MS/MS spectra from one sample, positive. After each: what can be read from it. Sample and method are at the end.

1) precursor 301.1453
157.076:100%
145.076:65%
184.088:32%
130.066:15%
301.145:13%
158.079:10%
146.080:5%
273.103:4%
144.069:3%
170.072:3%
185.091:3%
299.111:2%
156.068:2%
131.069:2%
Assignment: C19H17N4+; most likely C19H16N4 as [M+H]+. No structure assigned. (p = 0.73). Eluted at 533 s.
Assigned peaks: 130.066 C9H8N+; 145.076 C9H9N2+; 157.076 C10H9N2+; 184.088 C11H10N3+; 301.145 C19H17N4+ precursor

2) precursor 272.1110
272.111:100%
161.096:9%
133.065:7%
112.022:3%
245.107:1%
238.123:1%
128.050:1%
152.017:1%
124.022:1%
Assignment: C16H18NOS+; most likely C16H17NOS as [M+H]+. No structure assigned. (p = 0.73). Eluted at 596 s.
Assigned peaks: 112.022 C5H6NS+; 124.022 C6H6NS+; 128.050 C9H6N+; 133.065 C9H9O+; 152.017 C7H6NOS+; 161.096 C11H13O+; 238.123 C16H16NO+ loss of H2S; 272.111 C16H18NOS+ precursor
Possible structures for C16H17NOS [M+H]+ (probability): 1-(4-ethylphenyl)-2-pyridin-2-ylsulfanylpropan-1-one, CCc1ccc(C(=O)C(C)Sc2ccccn2)cc1 (0.23); something else (0.77)

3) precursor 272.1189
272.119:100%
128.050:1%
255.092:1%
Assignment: Ion formula C18H14N3+; adduct and structure open. (p = 0.98). Eluted at 564 s.
Assigned peaks: 128.050 C9H6N+; 255.092 C18H11N2+ loss of NH3; 272.119 C18H14N3+ precursor

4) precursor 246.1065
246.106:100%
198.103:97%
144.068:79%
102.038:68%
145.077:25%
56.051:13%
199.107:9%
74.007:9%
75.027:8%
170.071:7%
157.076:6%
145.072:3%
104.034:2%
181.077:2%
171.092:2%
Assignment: C13H16N3S+; most likely C13H15N3S as [M+H]+. No structure assigned. (p = 0.99). Eluted at 485 s.
Assigned peaks: 56.051 C3H6N+; 74.007 C2H4NS+; 75.027 C3H7S+; 102.038 C4H8NS+; 144.068 C9H8N2+•; 145.077 C9H9N2+; 157.076 C10H9N2+ loss of C3H7NS; 170.071 C10H8N3+ loss of C3H8S; 198.103 C12H12N3+ loss of CH4S; 246.106 C13H16N3S+ precursor
Possible structures for C13H15N3S [M+H]+ (probability): CCC(=NNc1ccc2ccccc2n1)SC (in silico) (0.22); something else (0.78)

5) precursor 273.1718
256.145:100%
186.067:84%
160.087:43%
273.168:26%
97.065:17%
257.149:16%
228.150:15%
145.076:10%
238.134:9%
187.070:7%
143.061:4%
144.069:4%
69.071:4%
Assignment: Tentative composition C15H21N4O+. (p = 0.51). Eluted at 438 s.
Assigned peaks: 97.065 C6H9O+; 143.061 C9H7N2+; 145.076 C9H9N2+; 160.087 C9H10N3+; 186.067 C10H8N3O+ loss of C5H13N; 228.150 C14H18N3+ loss of CH3NO; 238.134 C15H16N3+ loss of H2O + NH3; 256.145 C15H18N3O+ loss of NH3

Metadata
Sample origin: Homo sapiens
MS platform: Q Exactive
Sample metadata: material: cultured cells; time: 0.16700000000000001 h
Study: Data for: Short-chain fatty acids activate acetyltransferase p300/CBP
